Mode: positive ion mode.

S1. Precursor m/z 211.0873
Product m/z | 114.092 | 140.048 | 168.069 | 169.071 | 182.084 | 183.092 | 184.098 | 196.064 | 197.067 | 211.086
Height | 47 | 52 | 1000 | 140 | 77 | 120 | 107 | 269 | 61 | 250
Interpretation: [M+H]+ of C13H10N2O. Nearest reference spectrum Pyocyanin, Cn1c2cccc(=O)c-2nc2ccccc21; the fit is partial, so an isomer is as likely. The isomer 2-Methoxyphenazine (COc1ccc2nc3ccccc3nc2c1) fits about as well. (Diazanaphthalenes). Eluted at 0.8 min.
Annotated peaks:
- m/z 183.092 C12H11N2+
- m/z 211.086 precursor

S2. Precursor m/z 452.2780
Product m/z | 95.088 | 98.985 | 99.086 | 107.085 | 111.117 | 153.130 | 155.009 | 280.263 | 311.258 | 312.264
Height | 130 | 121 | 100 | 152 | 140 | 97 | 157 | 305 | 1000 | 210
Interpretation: [M+H]+ of LPE 16:1, C21H42NO7P (rule-based lipid annotation). Eluted at 6.3 min.
Annotated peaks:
- m/z 98.985 H4O4P+
- m/z 107.085 C8H11+
- m/z 111.117 C8H15+
- m/z 280.263 C18H34NO+
- m/z 311.258 C19H35O3+

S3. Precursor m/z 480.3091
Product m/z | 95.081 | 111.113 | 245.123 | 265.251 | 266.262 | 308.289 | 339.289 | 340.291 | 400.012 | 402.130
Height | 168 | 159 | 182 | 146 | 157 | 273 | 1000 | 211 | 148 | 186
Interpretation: [M+H]+ of LPE 18:1, C23H46NO7P (rule-based lipid annotation). Eluted at 6.8 min.
Annotated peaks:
- m/z 265.251 C18H33O+
- m/z 339.289 C21H39O3+

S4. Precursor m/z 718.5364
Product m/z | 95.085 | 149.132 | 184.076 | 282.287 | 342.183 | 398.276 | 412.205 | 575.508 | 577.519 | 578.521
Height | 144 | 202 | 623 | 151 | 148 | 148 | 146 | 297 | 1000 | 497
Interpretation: Ion formula C39H77NO8P+; adduct and structure open. Class: Glycerophospholipids. Eluted at 6.9 min.
Annotated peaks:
- m/z 95.085 C7H11+
- m/z 149.132 C11H17+
- m/z 184.076 C12H10NO+
- m/z 575.508 C37H67O4+
- m/z 577.519 C37H69O4+

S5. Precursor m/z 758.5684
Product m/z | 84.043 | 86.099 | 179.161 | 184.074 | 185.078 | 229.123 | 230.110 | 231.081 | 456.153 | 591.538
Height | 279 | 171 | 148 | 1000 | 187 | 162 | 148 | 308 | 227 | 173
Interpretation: phosphatidylcholine; PC 34:2; C42H80NO8P; [M+H]+. Eluted at 7.0 min.
Annotated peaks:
- m/z 84.043 C4H6NO+
- m/z 229.123 C15H17O2+
- m/z 231.081 C17H11O+

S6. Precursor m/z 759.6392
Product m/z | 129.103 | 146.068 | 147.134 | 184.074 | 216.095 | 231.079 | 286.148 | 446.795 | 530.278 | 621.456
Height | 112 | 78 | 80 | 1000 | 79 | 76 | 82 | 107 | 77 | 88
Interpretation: Fragments are those of a sphingomyelin. Mass fits SM 38:1;O2, C43H87N2O6P, as [M+H]+. Eluted at 7.4 min.
Annotated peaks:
- m/z 129.103 C6H13N2O+
- m/z 184.074 C5H15NO4P+

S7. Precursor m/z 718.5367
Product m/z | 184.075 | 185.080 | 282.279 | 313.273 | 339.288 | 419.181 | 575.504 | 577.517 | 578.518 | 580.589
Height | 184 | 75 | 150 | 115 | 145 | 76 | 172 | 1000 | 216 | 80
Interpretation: Ion formula C39H77NO8P+; adduct and structure open. Class: Glycerophospholipids. Eluted at 7.5 min.
Annotated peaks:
- m/z 282.279 C18H36NO+
- m/z 313.273 C19H37O3+
- m/z 339.288 C21H39O3+
- m/z 575.504 C37H67O4+
- m/z 577.517 C37H69O4+

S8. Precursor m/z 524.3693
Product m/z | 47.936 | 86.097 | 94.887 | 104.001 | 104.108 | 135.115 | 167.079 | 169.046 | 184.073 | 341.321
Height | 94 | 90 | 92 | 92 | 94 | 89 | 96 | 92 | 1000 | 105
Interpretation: Lipid: LPC 18:0 (C26H54NO7P, [M+H]+). Eluted at 7.5 min.
Annotated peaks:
- m/z 86.097 C5H12N+
- m/z 104.108 C5H14NO+
- m/z 184.073 C5H15NO4P+
- m/z 341.321 C25H41+

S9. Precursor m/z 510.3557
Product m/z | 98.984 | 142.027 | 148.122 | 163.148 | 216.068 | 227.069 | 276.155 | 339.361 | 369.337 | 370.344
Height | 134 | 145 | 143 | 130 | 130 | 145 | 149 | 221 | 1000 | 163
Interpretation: Lipid: LPE 20:0 (C25H52NO7P, [M+H]+). Eluted at 8.1 min.
Annotated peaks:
- m/z 98.984 H4O4P+
- m/z 142.027 C2H9NO4P+
- m/z 163.148 C12H19+
- m/z 339.361 C23H47O+
- m/z 369.337 C23H45O3+

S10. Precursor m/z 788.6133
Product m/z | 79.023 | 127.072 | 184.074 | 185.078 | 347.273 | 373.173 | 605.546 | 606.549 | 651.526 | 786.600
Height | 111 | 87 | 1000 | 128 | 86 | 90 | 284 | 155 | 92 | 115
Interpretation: [M+H]+ of PC 36:1, C44H86NO8P (rule-based lipid annotation). Eluted at 8.1 min.
Annotated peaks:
- m/z 184.074 C5H15NO4P+
- m/z 606.549 C38H72NO4+

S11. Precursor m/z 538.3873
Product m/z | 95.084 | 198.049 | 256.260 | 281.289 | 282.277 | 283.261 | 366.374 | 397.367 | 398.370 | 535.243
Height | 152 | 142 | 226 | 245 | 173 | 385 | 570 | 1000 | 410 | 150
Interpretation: Fragments are those of a lysophosphatidylethanolamine. Mass fits LPE 22:0, C27H56NO7P, as [M+H]+. Eluted at 8.9 min.
Annotated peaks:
- m/z 95.084 C7H11+
- m/z 366.374 C24H48NO+
- m/z 397.367 C25H49O3+

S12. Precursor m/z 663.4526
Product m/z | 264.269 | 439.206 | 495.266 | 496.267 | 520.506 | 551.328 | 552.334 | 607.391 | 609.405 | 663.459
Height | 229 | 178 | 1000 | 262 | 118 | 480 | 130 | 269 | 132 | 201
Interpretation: [M+H]+ of C42H63O4P. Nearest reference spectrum Tris(2,4-di-tert-butylphenyl)phosphate, CC(C)(C)c1ccc(OP(=O)(Oc2ccc(C(C)(C)C)cc2C(C)(C)C)Oc2ccc(C(C)(C)C)cc2C(C)(C)C)c(C(C)(C)C)c1; the fit is partial, so an isomer is as likely. Belongs to Organic acids and derivatives > Organic phosphoric acids and derivatives. Eluted at 9.1 min.
Annotated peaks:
- m/z 439.206 C26H32O4P+
- m/z 495.266 C30H40O4P+
- m/z 551.328 C34H48O4P+
- m/z 607.391 C38H56O4P+
- m/z 663.459 precursor

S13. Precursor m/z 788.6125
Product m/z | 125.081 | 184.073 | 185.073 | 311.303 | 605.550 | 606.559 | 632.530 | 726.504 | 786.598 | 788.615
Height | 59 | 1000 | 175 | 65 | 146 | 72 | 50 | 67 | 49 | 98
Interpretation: Lipid: PC 36:1 (C44H86NO8P, [M+H]+). Eluted at 9.4 min.
Annotated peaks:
- m/z 184.073 C5H15NO4P+
- m/z 605.550 C39H73O4+
- m/z 788.615 precursor

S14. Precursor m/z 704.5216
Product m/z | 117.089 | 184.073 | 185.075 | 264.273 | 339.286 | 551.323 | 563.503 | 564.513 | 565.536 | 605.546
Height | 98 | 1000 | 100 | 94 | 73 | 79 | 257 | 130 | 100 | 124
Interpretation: Ion formula C38H75NO8P+; adduct and structure open. Class: Glycerophospholipids. Eluted at 9.5 min.
Annotated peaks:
- m/z 184.073 C5H15NO4P+
- m/z 563.503 C36H67O4+
- m/z 564.513 C32H71NO4P+

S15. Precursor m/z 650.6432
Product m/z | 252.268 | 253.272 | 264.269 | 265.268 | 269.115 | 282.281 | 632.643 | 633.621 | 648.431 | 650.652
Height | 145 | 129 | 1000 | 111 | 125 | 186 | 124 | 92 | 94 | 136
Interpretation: Cer 18:1;O2/24:0, C42H83NO3, [M+H]+; ceramide by its class-specific fragments. Double-bond positions are not determined. Eluted at 10.0 min.
Annotated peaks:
- m/z 252.268 C17H34N+
- m/z 264.269 C18H34N+
- m/z 282.281 C18H36NO+
- m/z 633.621 C42H81O3+
- m/z 650.652 precursor

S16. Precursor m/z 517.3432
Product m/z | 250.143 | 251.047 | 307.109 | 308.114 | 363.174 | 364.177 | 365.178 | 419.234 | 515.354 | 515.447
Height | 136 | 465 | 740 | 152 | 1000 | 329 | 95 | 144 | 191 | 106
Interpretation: Ion C31H50O4P+, likely [M+H]+ of C31H49O4P; structure open. Class: Organic phosphoric acids and derivatives. Eluted at 10.4 min.
Annotated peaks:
- m/z 251.047 C12H12O4P+
- m/z 307.109 C16H20O4P+
- m/z 363.174 C20H28O4P+
- m/z 419.234 C24H36O4P+
Candidates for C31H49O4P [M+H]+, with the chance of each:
- CC(C)OP(=O)(Oc1ccc(C(C)(C)C)cc1C(C)(C)C)Oc1ccc(C(C)(C)C)cc1C(C)(C)C (in silico), p=14%
- CCCOP(=O)(Oc1ccc(C(C)(C)C)cc1C(C)(C)C)Oc1ccc(C(C)(C)C)cc1C(C)(C)C (in silico), p=6%
- not listed, p=80%

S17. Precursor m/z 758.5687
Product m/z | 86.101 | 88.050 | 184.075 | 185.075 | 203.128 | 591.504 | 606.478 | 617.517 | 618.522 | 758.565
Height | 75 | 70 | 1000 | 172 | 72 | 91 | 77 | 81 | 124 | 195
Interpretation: Lipid: PC 34:2 (C42H80NO8P, [M+H]+). Eluted at 10.7 min.
Annotated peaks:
- m/z 203.128 C10H19O4+
- m/z 617.517 C39H69O5+
- m/z 618.522 C35H73NO5P+
- m/z 758.565 precursor

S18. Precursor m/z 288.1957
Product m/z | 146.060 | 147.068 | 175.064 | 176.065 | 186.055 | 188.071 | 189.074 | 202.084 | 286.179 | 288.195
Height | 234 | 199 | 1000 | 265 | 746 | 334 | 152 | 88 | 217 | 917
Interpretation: Ion formula C18H26NO2+; adduct and structure open. Class: Quinolines and derivatives. Eluted at 10.9 min.
Annotated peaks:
- m/z 146.060 C9H8NO+
- m/z 188.071 C11H10NO2+
- m/z 288.195 precursor

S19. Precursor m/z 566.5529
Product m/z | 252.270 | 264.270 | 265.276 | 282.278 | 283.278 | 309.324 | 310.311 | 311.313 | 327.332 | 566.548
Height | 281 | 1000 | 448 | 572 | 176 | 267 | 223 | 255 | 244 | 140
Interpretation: Level 3: Cer 18:1;O2/18:0 | C36H71NO3 | [M+H]+. Eluted at 11.0 min.
Annotated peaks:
- m/z 252.270 C17H34N+
- m/z 264.270 C18H34N+
- m/z 282.278 C18H36NO+
- m/z 310.311 C20H40NO+
- m/z 566.548 precursor

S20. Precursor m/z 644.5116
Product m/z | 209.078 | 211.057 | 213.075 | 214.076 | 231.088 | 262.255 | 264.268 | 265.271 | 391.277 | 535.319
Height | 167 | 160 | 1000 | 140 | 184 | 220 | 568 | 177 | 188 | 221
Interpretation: [M+H]+ of HexCer 30:1;O2, C36H69NO8 (rule-based lipid annotation). Eluted at 11.2 min.
Annotated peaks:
- m/z 213.075 C10H13O5+
- m/z 231.088 C10H15O6+
- m/z 262.255 C18H32N+
- m/z 264.268 C18H34N+

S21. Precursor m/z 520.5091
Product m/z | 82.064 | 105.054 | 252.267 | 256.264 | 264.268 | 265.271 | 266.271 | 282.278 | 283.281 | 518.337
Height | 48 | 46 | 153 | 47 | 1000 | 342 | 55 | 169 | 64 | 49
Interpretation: Head-group and chain ions give ceramide: Cer 18:1;O2/16:0, C34H67NO3, [M+H-H2O]+. Eluted at 12.6 min.
Annotated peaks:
- m/z 82.064 C5H8N+
- m/z 252.267 C17H34N+
- m/z 256.264 C16H34NO+
- m/z 264.268 C18H34N+
- m/z 282.278 C18H36NO+

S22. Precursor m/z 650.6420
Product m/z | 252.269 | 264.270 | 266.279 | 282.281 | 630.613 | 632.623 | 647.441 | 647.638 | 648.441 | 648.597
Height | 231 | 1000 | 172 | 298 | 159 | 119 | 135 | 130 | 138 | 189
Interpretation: Fragments are those of a ceramide. Mass fits Cer 18:1;O2/24:0, C42H83NO3, as [M+H]+. Eluted at 12.8 min.
Annotated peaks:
- m/z 252.269 C17H34N+
- m/z 264.270 C18H34N+
- m/z 282.281 C18H36NO+

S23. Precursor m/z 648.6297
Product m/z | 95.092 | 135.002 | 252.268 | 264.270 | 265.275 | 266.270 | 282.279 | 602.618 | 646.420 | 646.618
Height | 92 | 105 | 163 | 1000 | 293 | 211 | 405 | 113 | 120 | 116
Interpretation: ceramide; Cer 18:1;O2/24:1; C42H81NO3; [M+H]+. Eluted at 12.9 min.
Annotated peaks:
- m/z 252.268 C17H34N+
- m/z 264.270 C18H34N+
- m/z 282.279 C18H36NO+

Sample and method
Source given for the study: Homo sapiens
Mass spectrometer: maXis
Preparation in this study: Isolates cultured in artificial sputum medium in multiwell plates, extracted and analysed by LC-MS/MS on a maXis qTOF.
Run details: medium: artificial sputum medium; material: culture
Project: CF Strains ASM Media
Tags: Cystic Fibrosis, isolates, pathogen
Repository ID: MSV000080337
